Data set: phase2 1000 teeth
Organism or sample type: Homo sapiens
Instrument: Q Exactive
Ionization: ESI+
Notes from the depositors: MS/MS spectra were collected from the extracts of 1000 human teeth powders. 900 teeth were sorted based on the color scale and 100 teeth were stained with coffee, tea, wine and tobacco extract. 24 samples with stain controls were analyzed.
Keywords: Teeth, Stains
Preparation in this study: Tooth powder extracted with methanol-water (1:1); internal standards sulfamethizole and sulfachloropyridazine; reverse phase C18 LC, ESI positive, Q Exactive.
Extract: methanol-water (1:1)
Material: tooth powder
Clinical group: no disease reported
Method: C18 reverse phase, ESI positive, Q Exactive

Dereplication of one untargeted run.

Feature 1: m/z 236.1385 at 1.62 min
strong (>30%): 236.1388 [precursor]
medium (5-30%): 139.0862 [C7H11N2O+ (loss of C5H7NO)] 159.0648
weak (<5%): 98.0599 [C5H8NO+] 110.0711 [C5H8N3+] 111.0914 [C6H11N2+] 136.0756 [C8H10NO+] 177.1013 [C10H13N2O+ (loss of C2H5NO)] 219.1122 [C12H15N2O2+ (loss of NH3)] 219.1482
Annotation: Ion formula C12H18N3O2+; adduct and structure open.

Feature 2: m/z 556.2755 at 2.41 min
strong (>30%): 86.0963 [C5H12N+] 120.0805 [C8H10N+] 136.0754 [C8H10NO+] 249.1589 [C14H21N2O2+] 263.1013 [C13H15N2O4+] 280.1282 [C13H18N3O4+]
medium (5-30%): 115.0864 [C5H11N2O+] 235.1073 [C12H15N2O3+] 246.0756 [C13H12NO4+] 277.1553
Annotation: C28H38N5O7+; most likely C28H37N5O7 as [M+H]+. No structure assigned. Class: Polypeptides.
Ranked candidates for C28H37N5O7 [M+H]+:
  0.12 CCC(C)C(N)C(=O)NC(Cc1ccc(O)cc1)C(=O)NC(CC(N)=O)C(=O)NC(Cc1ccccc1)C(=O)O (in silico)
  0.88 something else

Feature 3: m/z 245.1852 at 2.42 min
strong (>30%): 86.0963 [C5H12N+]
medium (5-30%): 97.1009 [C7H13+] 120.0805 [C8H10N+] 125.0957 [C8H13O+] 189.1121 199.0864 227.1286 245.1852 [precursor]
weak (<5%): 83.0853 [C6H11+] 132.1012 [C6H14NO2+]
Annotation: C12H25N2O3+; most likely C12H24N2O3 as [M+H]+. No structure assigned. Class: Carboxylic acids and derivatives.
Ranked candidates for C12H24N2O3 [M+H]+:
  0.17 Leucylleucine, CC(C)CC(N)C(=O)NC(CC(C)C)C(=O)O
  0.06 H-Leu-Ile-OH, CCC(C)C(NC(=O)C(N)CC(C)C)C(=O)O
  0.03 Isoleucylisoleucine, CCC(C)C(N)C(=O)NC(C(=O)O)C(C)CC
  0.74 something else

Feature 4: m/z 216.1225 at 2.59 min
strong (>30%): 139.0749 [C8H11O2+ (loss of C2H7NO2)] 199.0960 [C10H15O4+ (loss of NH3)]
medium (5-30%): 95.0853 [C7H11+] 100.0754
weak (<5%): 107.0852 111.0803 135.0801 163.1111 181.1219 198.0902
Annotation: Ion formula C10H18NO4+; adduct and structure open.

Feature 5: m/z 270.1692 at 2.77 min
strong (>30%): 86.0963 [C5H12N+] 193.1219 [C12H17O2+ (loss of C2H7NO2)] 252.1581 [C14H22NO3+ (loss of H2O)]
medium (5-30%): 120.0806 [C8H10N+] 155.0701 [C8H11O3+] 157.1334 229.0750 239.1270 [C13H19O4+ (loss of CH5N)] 256.0109
weak (<5%): 83.0491
Annotation: Ion formula C14H24NO4+; adduct and structure open.

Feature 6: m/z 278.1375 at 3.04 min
strong (>30%): 218.1166 [C13H16NO2+ (loss of C2H4O2)] 233.1166 [C14H17O3+ (loss of CH3NO)] 278.1375 [precursor]
medium (5-30%): 147.0437 [C9H7O2+] 175.1113 [C12H15O+] 199.1322 203.1061 [C13H15O2+ (loss of C2H5NO2)] 218.0939 243.1579 261.1113 [C15H17O4+ (loss of NH3)]
Annotation: Ion formula C15H20NO4+; adduct and structure open.

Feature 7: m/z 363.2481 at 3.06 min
strong (>30%): 142.1587 [C9H20N+] 168.1379 [C10H18NO+] 185.1644 [C10H21N2O+] 243.2060 [C13H27N2O2+] 287.1956 [C14H27N2O4+ (loss of C3H8O2)]
medium (5-30%): 112.0753 [C6H10NO+] 159.1852 [C9H23N2+] 226.1796 [C13H24NO2+] 261.2167 [C13H29N2O3+] 269.1855 [C14H25N2O3+ (loss of C3H10O3)]
Annotation: C17H35N2O6+; most likely C17H34N2O6 as [M+H]+. No structure assigned.
Ranked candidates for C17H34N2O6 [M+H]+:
  0.15 O=C(NCCCCCCCCCNC(=O)OCCCO)OCCCO (in silico)
  0.85 something else

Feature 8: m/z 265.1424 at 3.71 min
strong (>30%): 133.0644 [C9H9O+]
weak (<5%): 79.0541 [C6H7+] 95.0853 209.1168
Annotation: Ion formula C15H21O4+; adduct and structure open. Class: Benzene and substituted derivatives.

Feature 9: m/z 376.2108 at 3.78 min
strong (>30%): 135.0800 [C9H11O+] 191.1061 [C12H15O2+] 209.1167 [C12H17O3+]
medium (5-30%): 86.0964 120.0804 173.0956 [C12H13O+] 376.2087 [precursor]
Annotation: Ion formula C21H30NO5+; adduct and structure open. Class: Benzene and substituted derivatives.

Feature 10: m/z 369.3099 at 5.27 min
strong (>30%): 115.0863 [C5H11N2O+]
medium (5-30%): 154.0773 351.2997 [C21H39N2O2+ (loss of H2O)] 369.3111 [precursor]
weak (<5%): 141.0655
Annotation: Ion formula C21H41N2O3+; adduct and structure open. Class: Carboxylic acids and derivatives.

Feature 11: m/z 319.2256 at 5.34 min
strong (>30%): 91.0539 [C7H7+] 99.0801 [C6H11O+] 117.0696 [C9H9+] 119.0852 [C9H11+] 143.0852 [C11H11+] 145.1006 [C11H13+] 151.1113 [C10H15O+] 169.1006 [C13H13+] 185.1320 [C14H17+] 187.1111 [C13H15O+]
Annotation: Ion formula C20H31O3+; adduct and structure open.

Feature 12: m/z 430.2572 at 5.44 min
strong (>30%): 127.0749 [C7H11O2+] 193.1218 [C12H17O2+]
medium (5-30%): 133.0644 [C9H9O+] 135.0800 [C9H11O+] 261.1475 [C16H21O3+]
Annotation: Ion formula C25H36NO5+; adduct and structure open. Class: Benzene and substituted derivatives.

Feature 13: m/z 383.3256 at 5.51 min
strong (>30%): 115.0863 [C5H11N2O+]
medium (5-30%): 365.3155 [C22H41N2O2+ (loss of H2O)] 383.3254 [precursor]
weak (<5%): 133.0643 327.1403 347.3047
Annotation: C22H43N2O3+; most likely C22H42N2O3 as [M+H]+. No structure assigned. Class: Carboxylic acids and derivatives.
Ranked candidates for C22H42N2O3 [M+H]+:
  0.22 CCCCCCCCCCCCCCC(O)CC(=O)NC1CCCNC1=O (in silico)
  0.78 something else

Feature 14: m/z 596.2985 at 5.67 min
strong (>30%): 494.1934 [C31H28NO5+] 596.2992 [precursor]
medium (5-30%): 536.2412 [C34H34NO5+ (loss of C3H8O)] 552.3097 [C36H42NO4+ (loss of CO2)] 578.2902 [C37H40NO5+ (loss of H2O)]
weak (<5%): 163.0750 [C10H11O2+] 372.1222 [C23H18NO4+] 476.1839 508.2460 [C33H34NO4+ (loss of C4H8O2)] 537.2817
Annotation: Tentative composition C37H42NO6+.

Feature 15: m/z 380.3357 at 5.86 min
strong (>30%): 80.9478 89.0596 133.0856 195.1222 [C8H19O5+] 344.2249 363.3098 [C20H43O5+ (loss of NH3)]
medium (5-30%): 95.0853 [C7H11+] 100.0753 109.1010 [C8H13+] 345.2774
Annotation: Ion formula C20H46NO5+; adduct and structure open. This ion alone may not settle the call.

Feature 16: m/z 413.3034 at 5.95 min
strong (>30%): 413.3037 [precursor]
medium (5-30%): 81.0698 95.0852 [C7H11+] 121.1009 [C9H13+] 135.1164 [C10H15+] 161.0957 [C11H13O+] 175.1114 [C12H15O+] 277.2151 [C18H29O2+] 367.2988 395.2933 [C27H39O2+ (loss of H2O)]
Annotation: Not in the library, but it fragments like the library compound (CC(CCC(=O)O)C1CCC2C3=CC=C4CC(=O)CCC4(C)C3CCC21C) offset by +42.0470 = +C3H6. (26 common, 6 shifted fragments) That gives C27H40O3 ([M+H]+). Treat the relationship as a lead only.

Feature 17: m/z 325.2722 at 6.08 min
strong (>30%): 81.0698 [C6H9+] 95.0853 [C7H11+] 109.1009 [C8H13+] 121.1008 [C9H13+] 307.2619 [C20H35O2+ (loss of H2O)]
medium (5-30%): 83.0854 [C6H11+] 93.0697 [C7H9+] 107.0852 [C8H11+] 123.1165 [C9H15+] 135.1164 [C10H15+]
Annotation: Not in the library, but it fragments like FA 20:3 offset by +18.0106 = +H2O. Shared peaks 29, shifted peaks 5. That gives C20H37O3+. Likely change: water added: a hydrated form, or a less dehydrated ion of the same compound. The scaffold is a hypothesis.

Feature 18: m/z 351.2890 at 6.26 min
strong (>30%): 81.0698 [C6H9+] 93.0697 [C7H9+] 95.0853 [C7H11+] 107.0854 [C8H11+] 109.1009 [C8H13+] 121.1009 [C9H13+] 135.1165 [C10H15+] 235.2052 [C16H27O+] 333.2784 [C22H37O2+ (loss of H2O)]
medium (5-30%): 123.1165 [C9H15+]
Annotation: Ion formula C22H39O3+; adduct and structure open.

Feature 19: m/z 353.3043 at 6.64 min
strong (>30%): 81.0699 [C6H9+] 83.0855 [C6H11+] 85.1010 [C6H13+] 95.0854 [C7H11+] 109.1010 [C8H13+] 121.1008 [C9H13+] 125.0958 [C8H13O+] 171.1012 [C9H15O3+] 307.2982 335.2936 [C22H39O2+ (loss of H2O)]
Annotation: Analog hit: Lactobacillic acid | CCCCCCC1CC1CCCCCCCCCC(=O)O | [M+H]+ | delta +56.0262 | +C3H4O. (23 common, 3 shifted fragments) Formula C22H40O3, [M+H]+. The formula is firmer than the structure.

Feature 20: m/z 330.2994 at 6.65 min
strong (>30%): 81.0698 [C6H9+] 83.0854 [C6H11+] 95.0853 [C7H11+] 97.1009 [C7H13+] 109.1009 [C8H13+] 155.1427 [C10H19O+] 245.2256 [C18H29+ (loss of CH11NO3)] 263.2360 [C18H31O+ (loss of CH9NO2)] 281.2461 [C18H33O2+ (loss of CH7NO)] 299.2568 [C18H35O3+ (loss of CH5N)]
Annotation: Ion formula C19H40NO3+; adduct and structure open. Class: Fatty Acyls.

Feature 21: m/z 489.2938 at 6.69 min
strong (>30%): 489.2939 [precursor]
medium (5-30%): 148.9971 [C2H7NaO4P+] 341.3044 [C21H41O3+]
weak (<5%): 81.0698 85.1011 [C6H13+] 95.0853 [C7H11+] 223.0338 [C5H13NaO6P+] 381.2967 [C21H42NaO4+] 443.2522 [C21H41NaO6P+ (loss of C2H6O)] 471.2844 [C23H45NaO6P+ (loss of H2O)]
Annotation: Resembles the [M+Na]+ spectrum of LPA 18:0 (m/z 461.2639); the precursor differs by +C2H4. (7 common, 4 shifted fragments) Likely C23H47O7P, observed as [M+Na]+. Most simply C2H4 more (chain two carbons longer, or two methyls), position undetermined. The link is tentative.

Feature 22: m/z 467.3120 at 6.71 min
strong (>30%): 155.0101 [C3H8O5P+] 183.0413 [C5H12O5P+] 341.3044 [C21H41O3+]
medium (5-30%): 85.1011 [C6H13+] 95.0853 [C7H11+] 98.9840 [H4O4P+] 127.0152 [C2H8O4P+] 201.0518 [C5H14O6P+] 247.1301 467.3140 [precursor]
Annotation: C23H48O7P+; most likely C23H47O7P as [M+H]+. No structure assigned. Class: Glycerophospholipids.
Ranked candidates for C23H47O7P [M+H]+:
  0.20 CCCCCCCCCCCCCCCCCC(=O)OCC(O)COP(=O)(O)OCC (in silico)
  0.80 something else

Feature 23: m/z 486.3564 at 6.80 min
strong (>30%): 91.0540 [C7H7+] 105.0695 [C8H9+] 117.0696 [C9H9+] 119.0852 [C9H11+] 121.0645 [C8H9O+] 131.0851 [C10H11+] 133.1008 [C10H13+] 161.0957 [C11H13O+] 163.1114 [C11H15O+] 187.1112 [C13H15O+]
Annotation: Tentative composition C30H48NO4+.

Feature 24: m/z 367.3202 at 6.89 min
strong (>30%): 81.0698 [C6H9+] 83.0855 [C6H11+] 85.1011 [C6H13+] 95.0853 [C7H11+] 97.1010 [C7H13+] 109.1009 [C8H13+] 121.1008 [C9H13+] 171.1009 [C9H15O3+] 321.3137 [C22H41O+ (loss of CH2O2)] 349.3099 [C23H41O2+ (loss of H2O)]
Annotation: [M+H-H2O]+ of MG 20:1, C23H44O4.

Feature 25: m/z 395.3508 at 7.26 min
strong (>30%): 83.0854 [C6H11+] 85.1011 [C6H13+] 95.0853 [C7H11+] 109.1009 [C8H13+] 121.1008 [C9H13+] 125.0957 [C8H13O+] 171.1011 303.3031 [C22H39+ (loss of C3H8O3)] 349.3458 377.3404 [C25H45O2+ (loss of H2O)]
Annotation: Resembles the [M+H]+ spectrum of FA 22:1 (m/z 339.3258); the precursor differs by +C3H4O. (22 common, 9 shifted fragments) So [M+H]+ of C25H46O3. Treat the relationship as a lead only.

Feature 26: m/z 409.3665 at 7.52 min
strong (>30%): 83.0854 [C6H11+] 85.1011 [C6H13+] 95.0853 [C7H11+] 107.0852 [C8H11+] 109.1009 [C8H13+] 121.1009 [C9H13+] 125.0957 [C8H13O+] 171.1012 [C9H15O3+] 363.3618 [C25H47O+ (loss of CH2O2)] 391.3569 [C26H47O2+ (loss of H2O)]
Annotation: Ion formula C26H49O3+; adduct and structure open.

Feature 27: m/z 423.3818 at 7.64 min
strong (>30%): 83.0854 [C6H11+] 85.1011 [C6H13+] 95.0853 [C7H11+] 109.1009 [C8H13+] 121.1009 [C9H13+] 125.0958 [C8H13O+] 171.1011 [C9H15O3+] 331.3354 [C24H43+ (loss of C3H8O3)] 377.3767 [C26H49O+ (loss of CH2O2)] 405.3722 [C27H49O2+ (loss of H2O)]
Annotation: Ion formula C27H51O3+; adduct and structure open.

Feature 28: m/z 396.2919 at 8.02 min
strong (>30%): 364.2661 [C22H38NOS+ (loss of CH4O)]
medium (5-30%): 152.0524 [C8H10NS+] 336.2709 [C21H38NS+ (loss of C2H4O2)] 346.2556 [C22H36NS+ (loss of CH6O2)] 396.2919 [precursor]
weak (<5%): 164.0526 166.0682 [C9H12NS+]
Annotation: C23H42NO2S+; most likely C23H41NO2S as [M+H]+. No structure assigned.

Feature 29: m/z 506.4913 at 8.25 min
strong (>30%): 250.2522 [C17H32N+]
medium (5-30%): 238.2523 [C16H32N+] 264.2677 [C18H34N+] 268.2626 [C17H34NO+]
weak (<5%): 82.0651 [C5H8N+] 506.4915 [precursor]
Annotation: Ion formula C33H64NO2+; adduct and structure open. Class: Sphingolipids.
